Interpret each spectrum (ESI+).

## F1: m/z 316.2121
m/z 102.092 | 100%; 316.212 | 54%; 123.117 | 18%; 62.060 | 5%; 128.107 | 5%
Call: C16H30NO5+; most likely C16H29NO5 as [M+H]+. No structure assigned. Likely class: Fatty Acyls. Confidence 0.91. It comes off at 114 s.
Ranked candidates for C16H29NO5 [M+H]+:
  COC(=O)CCC(=O)OCCN1C(C)(C)CC(O)CC1(C)C (0.11)
  CC1(C)CC(OC(=O)CCCC(=O)O)CC(C)(C)N1CCO (in silico) (0.03)
  COC(=O)CCC(=O)OC1CC(C)(C)N(CCO)C(C)(C)C1 (in silico) (0.03)
  none of these (0.83)
Peak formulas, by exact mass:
  316.212 = C16H30NO5+ (precursor)
  128.107 = C7H14NO+
  123.117 = C9H15+
  102.092 = C5H12NO+
  62.060 = C2H8NO+

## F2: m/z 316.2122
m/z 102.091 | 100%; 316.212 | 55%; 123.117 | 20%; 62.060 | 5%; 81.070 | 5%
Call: C16H30NO5+; most likely C16H29NO5 as [M+H]+. No structure assigned. Likely class: Fatty Acyls. Confidence 0.91. It comes off at 120 s.
Ranked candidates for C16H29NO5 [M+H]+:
  COC(=O)CCC(=O)OCCN1C(C)(C)CC(O)CC1(C)C (0.11)
  CC1(C)CC(OC(=O)CCCC(=O)O)CC(C)(C)N1CCO (in silico) (0.03)
  COC(=O)CCC(=O)OC1CC(C)(C)N(CCO)C(C)(C)C1 (in silico) (0.03)
  none of these (0.83)
Peak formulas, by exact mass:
  316.212 = C16H30NO5+ (precursor)
  123.117 = C9H15+
  102.091 = C5H12NO+
  81.070 = C6H9+
  62.060 = C2H8NO+

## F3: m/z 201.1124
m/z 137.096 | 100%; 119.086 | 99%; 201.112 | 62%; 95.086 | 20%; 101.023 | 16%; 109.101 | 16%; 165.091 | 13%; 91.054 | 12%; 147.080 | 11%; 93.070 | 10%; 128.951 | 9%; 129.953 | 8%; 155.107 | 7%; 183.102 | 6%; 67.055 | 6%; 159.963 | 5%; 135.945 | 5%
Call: Ion formula C10H17O4+; adduct and structure open. Confidence 1.00. It comes off at 322 s.
Peak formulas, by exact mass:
  201.112 = C10H17O4+ (precursor)
  183.102 = C10H15O3+ (loss of H2O)
  165.091 = C10H13O2+ (loss of 2 H2O)
  155.107 = C9H15O2+ (loss of CH2O2)
  147.080 = C10H11O+ (loss of 3 H2O)
  137.096 = C9H13O+ (loss of CH2O2 + H2O)
  119.086 = C9H11+ (loss of CH6O4)
  109.101 = C8H13+ (loss of C2H4O4)
  101.023 = C4H5O3+
  95.086 = C7H11+
  93.070 = C7H9+
  91.054 = C7H7+
  67.055 = C5H7+

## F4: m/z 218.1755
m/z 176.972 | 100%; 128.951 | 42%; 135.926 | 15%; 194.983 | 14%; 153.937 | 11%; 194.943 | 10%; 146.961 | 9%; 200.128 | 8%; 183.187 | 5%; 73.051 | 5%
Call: Unassigned. It comes off at 333 s.

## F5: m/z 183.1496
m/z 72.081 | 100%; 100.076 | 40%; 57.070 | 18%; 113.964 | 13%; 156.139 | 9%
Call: Ion formula C10H19N2O+; adduct and structure open. Confidence 1.00. It comes off at 344 s.
Peak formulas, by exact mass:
  156.139 = C9H18NO+ (loss of HCN)
  100.076 = C5H10NO+ (loss of C5H9N)
  72.081 = C4H10N+
  57.070 = C4H9+

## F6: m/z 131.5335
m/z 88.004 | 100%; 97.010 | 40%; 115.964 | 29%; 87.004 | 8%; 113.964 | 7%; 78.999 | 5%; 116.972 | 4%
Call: No confident match or formula. It comes off at 349 s.

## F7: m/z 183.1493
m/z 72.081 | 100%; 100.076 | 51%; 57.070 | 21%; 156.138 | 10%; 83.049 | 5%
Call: Ion formula C10H19N2O+; adduct and structure open. Confidence 1.00. It comes off at 349 s.
Peak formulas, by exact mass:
  156.138 = C9H18NO+ (loss of HCN)
  100.076 = C5H10NO+ (loss of C5H9N)
  83.049 = C5H7O+
  72.081 = C4H10N+
  57.070 = C4H9+

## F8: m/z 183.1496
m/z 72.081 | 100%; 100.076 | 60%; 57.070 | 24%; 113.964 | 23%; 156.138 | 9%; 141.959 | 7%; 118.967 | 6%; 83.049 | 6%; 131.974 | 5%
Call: Ion formula C10H19N2O+; adduct and structure open. Confidence 1.00. It comes off at 361 s.
Peak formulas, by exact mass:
  156.138 = C9H18NO+ (loss of HCN)
  100.076 = C5H10NO+ (loss of C5H9N)
  83.049 = C5H7O+
  72.081 = C4H10N+
  57.070 = C4H9+

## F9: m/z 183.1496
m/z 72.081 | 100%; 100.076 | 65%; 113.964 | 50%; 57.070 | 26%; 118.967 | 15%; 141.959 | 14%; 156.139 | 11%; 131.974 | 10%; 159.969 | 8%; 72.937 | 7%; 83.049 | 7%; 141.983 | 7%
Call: Ion formula C10H19N2O+; adduct and structure open. Confidence 1.00. It comes off at 367 s.
Peak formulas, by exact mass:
  156.139 = C9H18NO+ (loss of HCN)
  100.076 = C5H10NO+ (loss of C5H9N)
  83.049 = C5H7O+
  72.081 = C4H10N+
  57.070 = C4H9+

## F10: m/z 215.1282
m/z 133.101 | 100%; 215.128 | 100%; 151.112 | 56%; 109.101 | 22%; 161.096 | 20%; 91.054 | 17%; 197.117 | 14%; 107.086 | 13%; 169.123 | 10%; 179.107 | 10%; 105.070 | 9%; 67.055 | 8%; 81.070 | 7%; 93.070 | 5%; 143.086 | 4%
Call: Ion formula C11H19O4+; adduct and structure open. Confidence 1.00. It comes off at 385 s.
Peak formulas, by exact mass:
  215.128 = C11H19O4+ (precursor)
  197.117 = C11H17O3+ (loss of H2O)
  179.107 = C11H15O2+ (loss of 2 H2O)
  169.123 = C10H17O2+ (loss of CH2O2)
  161.096 = C11H13O+ (loss of 3 H2O)
  151.112 = C10H15O+ (loss of CH2O2 + H2O)
  143.086 = C11H11+ (loss of H8O4)
  133.101 = C10H13+ (loss of CH6O4)
  109.101 = C8H13+
  107.086 = C8H11+
  105.070 = C8H9+
  93.070 = C7H9+
  91.054 = C7H7+
  81.070 = C6H9+
  67.055 = C5H7+

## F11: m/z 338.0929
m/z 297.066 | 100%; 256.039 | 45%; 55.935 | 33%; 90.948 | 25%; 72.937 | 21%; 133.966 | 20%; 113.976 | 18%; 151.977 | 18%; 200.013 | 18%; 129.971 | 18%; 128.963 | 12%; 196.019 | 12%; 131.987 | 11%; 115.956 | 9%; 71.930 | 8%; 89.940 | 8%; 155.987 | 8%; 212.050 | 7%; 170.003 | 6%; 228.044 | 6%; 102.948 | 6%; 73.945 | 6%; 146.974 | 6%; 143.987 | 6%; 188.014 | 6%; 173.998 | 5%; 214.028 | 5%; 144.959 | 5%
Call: No annotation. It comes off at 408 s.

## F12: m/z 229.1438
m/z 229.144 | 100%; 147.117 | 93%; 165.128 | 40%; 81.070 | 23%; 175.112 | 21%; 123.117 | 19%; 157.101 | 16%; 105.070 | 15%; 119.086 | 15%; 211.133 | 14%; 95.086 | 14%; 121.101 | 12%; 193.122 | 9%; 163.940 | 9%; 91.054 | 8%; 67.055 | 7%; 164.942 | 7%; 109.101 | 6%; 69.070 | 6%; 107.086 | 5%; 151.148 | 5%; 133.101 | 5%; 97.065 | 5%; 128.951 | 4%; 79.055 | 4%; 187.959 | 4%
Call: Level 3: C12H20O4 | [M+H]+ | FA 12:2;O2 or isomer. Class: fatty acid. It comes off at 450 s.
Peak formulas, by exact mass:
  229.144 = C12H21O4+ (precursor)
  193.122 = C12H17O2+ (loss of 2 H2O)
  175.112 = C12H15O+ (loss of 3 H2O)
  165.128 = C11H17O+ (loss of CH2O2 + H2O)
  157.101 = C12H13+ (loss of H8O4)
  147.117 = C11H15+ (loss of CH6O4)
  133.101 = C10H13+ (loss of C2H8O4)
  123.117 = C9H15+
  119.086 = C9H11+
  109.101 = C8H13+
  107.086 = C8H11+
  105.070 = C8H9+
  97.065 = C6H9O+
  95.086 = C7H11+
  91.054 = C7H7+
  81.070 = C6H9+
  79.055 = C6H7+
  69.070 = C5H9+
  67.055 = C5H7+

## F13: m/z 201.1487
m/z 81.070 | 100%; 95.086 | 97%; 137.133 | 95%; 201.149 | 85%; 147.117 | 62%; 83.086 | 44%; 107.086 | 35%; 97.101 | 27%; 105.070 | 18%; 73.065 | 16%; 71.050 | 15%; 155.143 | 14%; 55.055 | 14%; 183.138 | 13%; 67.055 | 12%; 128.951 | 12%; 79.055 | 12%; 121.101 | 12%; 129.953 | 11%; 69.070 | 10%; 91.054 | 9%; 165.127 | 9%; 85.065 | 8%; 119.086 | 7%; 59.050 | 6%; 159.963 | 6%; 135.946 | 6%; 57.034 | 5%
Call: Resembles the [M+H-H2O]+ spectrum of Brassylic acid (O=C(O)CCCCCCCCCCCC(=O)O, m/z 227.1642); the precursor differs by -C2H2. That gives C11H21O3+. The scaffold is a hypothesis. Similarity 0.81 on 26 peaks. It comes off at 469 s.
Peak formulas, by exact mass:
  201.149 = C11H21O3+ (precursor)
  183.138 = C11H19O2+ (loss of H2O)
  165.127 = C11H17O+ (loss of 2 H2O)
  155.143 = C10H19O+ (loss of CH2O2)
  147.117 = C11H15+ (loss of 3 H2O)
  137.133 = C10H17+ (loss of CH2O2 + H2O)
  119.086 = C9H11+ (loss of C2H10O3)
  107.086 = C8H11+ (loss of C3H10O3)
  105.070 = C8H9+ (loss of C3H12O3)
  97.101 = C7H13+
  95.086 = C7H11+
  91.054 = C7H7+
  85.065 = C5H9O+
  83.086 = C6H11+
  81.070 = C6H9+
  79.055 = C6H7+
  73.065 = C4H9O+
  71.050 = C4H7O+
  69.070 = C5H9+
  67.055 = C5H7+
  59.050 = C3H7O+
  57.034 = C3H5O+
  55.055 = C4H7+

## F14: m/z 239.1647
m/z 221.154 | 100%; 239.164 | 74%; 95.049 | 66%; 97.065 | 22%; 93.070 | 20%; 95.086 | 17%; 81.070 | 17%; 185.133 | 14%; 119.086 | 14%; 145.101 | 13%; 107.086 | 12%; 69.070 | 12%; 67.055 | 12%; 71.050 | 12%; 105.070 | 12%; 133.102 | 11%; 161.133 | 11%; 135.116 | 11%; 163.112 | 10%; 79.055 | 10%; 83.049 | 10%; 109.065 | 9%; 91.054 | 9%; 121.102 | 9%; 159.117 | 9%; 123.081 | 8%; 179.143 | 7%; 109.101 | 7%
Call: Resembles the [M+H-2H2O]+ spectrum of FA 18:2;O3 (m/z 293.2111); the precursor differs by -C4H6. Ion formula C14H23O3+. The formula is firmer than the structure. It comes off at 480 s.
Peak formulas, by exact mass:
  239.164 = C14H23O3+ (precursor)
  221.154 = C14H21O2+ (loss of H2O)
  185.133 = C14H17+ (loss of 3 H2O)
  163.112 = C11H15O+ (loss of C3H8O2)
  161.133 = C12H17+ (loss of C2H6O3)
  159.117 = C12H15+ (loss of C2H8O3)
  145.101 = C11H13+ (loss of C3H10O3)
  135.116 = C10H15+
  133.102 = C10H13+
  123.081 = C8H11O+
  119.086 = C9H11+
  109.101 = C8H13+
  109.065 = C7H9O+
  107.086 = C8H11+
  105.070 = C8H9+
  97.065 = C6H9O+
  95.086 = C7H11+
  95.049 = C6H7O+
  93.070 = C7H9+
  91.054 = C7H7+
  83.049 = C5H7O+
  81.070 = C6H9+
  79.055 = C6H7+
  71.050 = C4H7O+
  69.070 = C5H9+
  67.055 = C5H7+

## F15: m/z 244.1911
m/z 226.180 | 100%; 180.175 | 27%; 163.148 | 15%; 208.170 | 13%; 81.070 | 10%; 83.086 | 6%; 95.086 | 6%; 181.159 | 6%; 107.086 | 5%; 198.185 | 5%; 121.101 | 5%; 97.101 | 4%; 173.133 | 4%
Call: C13H26NO3+; most likely C13H25NO3 as [M+H]+. No structure assigned. Likely class: Fatty Acyls. Confidence 0.99. It comes off at 486 s.
Ranked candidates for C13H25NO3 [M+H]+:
  13-amino-13-oxotridecanoic acid, NC(=O)CCCCCCCCCCCC(=O)O (in silico) (0.21)
  none of these (0.79)
Peak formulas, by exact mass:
  226.180 = C13H24NO2+ (loss of H2O)
  208.170 = C13H22NO+ (loss of 2 H2O)
  198.185 = C12H24NO+ (loss of CH2O2)
  181.159 = C12H21O+ (loss of CH5NO2)
  180.175 = C12H22N+ (loss of CH2O2 + H2O)
  173.133 = C13H17+ (loss of H9NO3)
  163.148 = C12H19+ (loss of CH7NO3)
  107.086 = C8H11+
  97.101 = C7H13+
  95.086 = C7H11+
  83.086 = C6H11+
  81.070 = C6H9+

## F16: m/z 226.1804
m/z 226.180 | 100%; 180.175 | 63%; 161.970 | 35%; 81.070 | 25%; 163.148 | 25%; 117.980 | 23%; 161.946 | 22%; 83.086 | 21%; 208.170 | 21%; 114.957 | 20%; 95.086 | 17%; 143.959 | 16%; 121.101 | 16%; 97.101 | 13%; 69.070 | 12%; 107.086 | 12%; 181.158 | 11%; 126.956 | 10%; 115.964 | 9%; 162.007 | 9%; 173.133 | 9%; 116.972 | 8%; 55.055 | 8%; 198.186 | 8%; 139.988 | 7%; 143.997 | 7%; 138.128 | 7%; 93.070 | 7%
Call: Ion formula C13H24NO2+; adduct and structure open. Confidence 1.00. It comes off at 486 s.
Ranked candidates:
  13-amino-13-oxotridecanoic acid, NC(=O)CCCCCCCCCCCC(=O)O as [M+H-H2O]+ (in silico) (0.09)
  azacyclotetradecane-2,14-dione, O=C1CCCCCCCCCCCC(=O)N1 as [M+H]+ (0.05)
  none of these (0.86)
Peak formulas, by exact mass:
  226.180 = C13H24NO2+ (precursor)
  208.170 = C13H22NO+ (loss of H2O)
  198.186 = C12H24NO+ (loss of CO)
  181.158 = C12H21O+ (loss of CH3NO)
  180.175 = C12H22N+ (loss of CH2O2)
  173.133 = C13H17+ (loss of 2 H2O + NH3)
  163.148 = C12H19+ (loss of CH5NO2)
  138.128 = C9H16N+ (loss of C4H8O2)
  107.086 = C8H11+
  97.101 = C7H13+
  95.086 = C7H11+
  93.070 = C7H9+
  83.086 = C6H11+
  81.070 = C6H9+
  69.070 = C5H9+
  55.055 = C4H7+

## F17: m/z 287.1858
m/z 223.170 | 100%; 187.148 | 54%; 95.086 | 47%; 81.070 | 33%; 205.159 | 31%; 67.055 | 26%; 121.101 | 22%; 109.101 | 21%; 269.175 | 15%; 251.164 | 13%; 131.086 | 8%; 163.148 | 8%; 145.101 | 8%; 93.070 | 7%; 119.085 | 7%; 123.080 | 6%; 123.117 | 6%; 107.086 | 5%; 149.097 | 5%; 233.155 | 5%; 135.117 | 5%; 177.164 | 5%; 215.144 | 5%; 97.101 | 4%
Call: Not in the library, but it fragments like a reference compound (O=C(O)CCCCCCCCCCC(=O)CCCCC(=O)O) offset by -28.0313 = -C2H4. So [M+H]+ of C15H26O5. Probably C2H4 fewer (chain two carbons shorter); the site is not known. The scaffold is a hypothesis. It comes off at 487 s.
Peak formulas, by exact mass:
  269.175 = C15H25O4+ (loss of H2O)
  251.164 = C15H23O3+ (loss of 2 H2O)
  223.170 = C14H23O2+ (loss of CH2O2 + H2O)
  205.159 = C14H21O+ (loss of CH6O4)
  187.148 = C14H19+
  149.097 = C10H13O+
  145.101 = C11H13+
  135.117 = C10H15+
  131.086 = C10H11+
  123.117 = C9H15+
  123.080 = C8H11O+
  119.085 = C9H11+
  109.101 = C8H13+
  107.086 = C8H11+
  97.101 = C7H13+
  95.086 = C7H11+
  93.070 = C7H9+
  81.070 = C6H9+
  67.055 = C5H7+

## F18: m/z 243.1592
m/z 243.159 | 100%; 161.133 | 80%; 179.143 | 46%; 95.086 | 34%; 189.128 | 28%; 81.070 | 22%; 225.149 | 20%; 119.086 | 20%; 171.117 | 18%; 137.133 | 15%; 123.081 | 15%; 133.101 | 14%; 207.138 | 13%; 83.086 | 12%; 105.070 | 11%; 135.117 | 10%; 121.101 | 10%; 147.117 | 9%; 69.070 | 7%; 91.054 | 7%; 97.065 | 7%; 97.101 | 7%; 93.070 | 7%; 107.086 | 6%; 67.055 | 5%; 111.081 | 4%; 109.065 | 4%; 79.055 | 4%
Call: Ion formula C13H23O4+; adduct and structure open. Likely class: Fatty Acyls. Confidence 1.00. It comes off at 499 s.
Peak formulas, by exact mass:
  243.159 = C13H23O4+ (precursor)
  225.149 = C13H21O3+ (loss of H2O)
  207.138 = C13H19O2+ (loss of 2 H2O)
  189.128 = C13H17O+ (loss of 3 H2O)
  179.143 = C12H19O+ (loss of CH2O2 + H2O)
  171.117 = C13H15+ (loss of H8O4)
  161.133 = C12H17+ (loss of CH6O4)
  147.117 = C11H15+ (loss of C2H8O4)
  137.133 = C10H17+
  135.117 = C10H15+
  133.101 = C10H13+
  123.081 = C8H11O+
  119.086 = C9H11+
  111.081 = C7H11O+
  109.065 = C7H9O+
  107.086 = C8H11+
  105.070 = C8H9+
  97.101 = C7H13+
  97.065 = C6H9O+
  95.086 = C7H11+
  93.070 = C7H9+
  91.054 = C7H7+
  83.086 = C6H11+
  81.070 = C6H9+
  79.055 = C6H7+
  69.070 = C5H9+
  67.055 = C5H7+

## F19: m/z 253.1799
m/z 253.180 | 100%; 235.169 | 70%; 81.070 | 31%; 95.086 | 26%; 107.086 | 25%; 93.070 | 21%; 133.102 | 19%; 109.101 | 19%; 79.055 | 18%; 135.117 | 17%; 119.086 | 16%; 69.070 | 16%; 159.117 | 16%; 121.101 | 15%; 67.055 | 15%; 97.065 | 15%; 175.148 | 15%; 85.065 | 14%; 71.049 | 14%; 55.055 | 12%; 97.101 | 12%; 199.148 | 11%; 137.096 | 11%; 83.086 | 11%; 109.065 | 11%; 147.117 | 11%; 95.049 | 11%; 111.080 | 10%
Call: Ion formula C15H25O3+; adduct and structure open. Confidence 1.00. It comes off at 505 s.
Peak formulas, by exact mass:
  253.180 = C15H25O3+ (precursor)
  235.169 = C15H23O2+ (loss of H2O)
  199.148 = C15H19+ (loss of 3 H2O)
  175.148 = C13H19+ (loss of C2H6O3)
  159.117 = C12H15+ (loss of C3H10O3)
  147.117 = C11H15+
  137.096 = C9H13O+
  135.117 = C10H15+
  133.102 = C10H13+
  119.086 = C9H11+
  111.080 = C7H11O+
  109.101 = C8H13+
  109.065 = C7H9O+
  107.086 = C8H11+
  97.101 = C7H13+
  97.065 = C6H9O+
  95.086 = C7H11+
  95.049 = C6H7O+
  93.070 = C7H9+
  85.065 = C5H9O+
  83.086 = C6H11+
  81.070 = C6H9+
  79.055 = C6H7+
  71.049 = C4H7O+
  69.070 = C5H9+
  67.055 = C5H7+
  55.055 = C4H7+

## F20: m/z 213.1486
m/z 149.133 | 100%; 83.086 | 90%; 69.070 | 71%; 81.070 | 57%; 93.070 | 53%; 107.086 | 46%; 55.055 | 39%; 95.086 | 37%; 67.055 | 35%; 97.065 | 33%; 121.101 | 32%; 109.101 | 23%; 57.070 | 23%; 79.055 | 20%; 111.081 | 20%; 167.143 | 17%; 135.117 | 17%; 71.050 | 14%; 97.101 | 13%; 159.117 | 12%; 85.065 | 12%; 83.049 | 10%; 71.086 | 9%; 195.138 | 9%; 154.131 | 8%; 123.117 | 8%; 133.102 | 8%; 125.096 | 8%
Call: Ion formula C12H21O3+; adduct and structure open. Confidence 1.00. It comes off at 508 s.
Peak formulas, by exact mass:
  195.138 = C12H19O2+ (loss of H2O)
  167.143 = C11H19O+ (loss of CH2O2)
  159.117 = C12H15+ (loss of 3 H2O)
  149.133 = C11H17+ (loss of CH2O2 + H2O)
  135.117 = C10H15+ (loss of C2H6O3)
  133.102 = C10H13+ (loss of C2H8O3)
  125.096 = C8H13O+ (loss of C4H8O2)
  123.117 = C9H15+ (loss of C3H6O3)
  111.081 = C7H11O+
  109.101 = C8H13+
  107.086 = C8H11+
  97.101 = C7H13+
  97.065 = C6H9O+
  95.086 = C7H11+
  93.070 = C7H9+
  85.065 = C5H9O+
  83.086 = C6H11+
  83.049 = C5H7O+
  81.070 = C6H9+
  79.055 = C6H7+
  71.086 = C5H11+
  71.050 = C4H7O+
  69.070 = C5H9+
  67.055 = C5H7+
  57.070 = C4H9+
  55.055 = C4H7+

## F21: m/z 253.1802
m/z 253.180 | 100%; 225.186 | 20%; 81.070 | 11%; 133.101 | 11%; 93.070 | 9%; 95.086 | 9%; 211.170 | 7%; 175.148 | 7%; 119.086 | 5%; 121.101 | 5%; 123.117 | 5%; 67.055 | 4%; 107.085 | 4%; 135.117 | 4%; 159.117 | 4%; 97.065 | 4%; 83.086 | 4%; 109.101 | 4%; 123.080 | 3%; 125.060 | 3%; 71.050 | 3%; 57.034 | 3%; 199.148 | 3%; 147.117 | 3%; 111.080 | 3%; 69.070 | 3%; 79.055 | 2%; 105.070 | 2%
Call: Ion formula C15H25O3+; adduct and structure open. Confidence 1.00. It comes off at 515 s.
Peak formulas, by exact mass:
  253.180 = C15H25O3+ (precursor)
  225.186 = C14H25O2+ (loss of CO)
  211.170 = C13H23O2+ (loss of C2H2O)
  199.148 = C15H19+ (loss of 3 H2O)
  175.148 = C13H19+ (loss of C2H6O3)
  159.117 = C12H15+ (loss of C3H10O3)
  147.117 = C11H15+
  135.117 = C10H15+
  133.101 = C10H13+
  125.060 = C7H9O2+
  123.117 = C9H15+
  123.080 = C8H11O+
  119.086 = C9H11+
  111.080 = C7H11O+
  109.101 = C8H13+
  107.085 = C8H11+
  105.070 = C8H9+
  97.065 = C6H9O+
  95.086 = C7H11+
  93.070 = C7H9+
  83.086 = C6H11+
  81.070 = C6H9+
  79.055 = C6H7+
  71.050 = C4H7O+
  69.070 = C5H9+
  67.055 = C5H7+
  57.034 = C3H5O+

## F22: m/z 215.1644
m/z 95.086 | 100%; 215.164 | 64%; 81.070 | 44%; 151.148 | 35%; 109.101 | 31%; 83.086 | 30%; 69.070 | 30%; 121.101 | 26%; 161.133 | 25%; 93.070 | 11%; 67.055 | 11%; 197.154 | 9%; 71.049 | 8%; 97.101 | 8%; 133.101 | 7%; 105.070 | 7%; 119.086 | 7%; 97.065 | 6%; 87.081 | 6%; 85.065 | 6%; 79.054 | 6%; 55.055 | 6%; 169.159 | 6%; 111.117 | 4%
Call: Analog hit: Dodecanedioic acid | O=C(O)CCCCCCCCCCC(=O)O | [M+H-H2O]+ | delta +2.0157 | +H2. Ion formula C12H23O3+. Suggests two more hydrogens (a reduced form). The scaffold is a hypothesis. It comes off at 520 s.
Peak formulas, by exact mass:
  215.164 = C12H23O3+ (precursor)
  169.159 = C11H21O+ (loss of CH2O2)
  161.133 = C12H17+ (loss of 3 H2O)
  151.148 = C11H19+ (loss of CH2O2 + H2O)
  133.101 = C10H13+ (loss of C2H10O3)
  119.086 = C9H11+ (loss of C3H12O3)
  111.117 = C8H15+
  109.101 = C8H13+
  105.070 = C8H9+
  97.101 = C7H13+
  97.065 = C6H9O+
  95.086 = C7H11+
  93.070 = C7H9+
  87.081 = C5H11O+
  85.065 = C5H9O+
  83.086 = C6H11+
  81.070 = C6H9+
  79.054 = C6H7+
  71.049 = C4H7O+
  69.070 = C5H9+
  67.055 = C5H7+
  55.055 = C4H7+

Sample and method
Instrument: Q Exactive
Study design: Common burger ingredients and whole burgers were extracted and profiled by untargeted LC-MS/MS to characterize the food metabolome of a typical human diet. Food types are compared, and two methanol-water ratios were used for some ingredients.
Run type: blank
Method: reverse phase C18, positive ESI, Q Exactive
Title: Burger ingredients common human diet
Keywords: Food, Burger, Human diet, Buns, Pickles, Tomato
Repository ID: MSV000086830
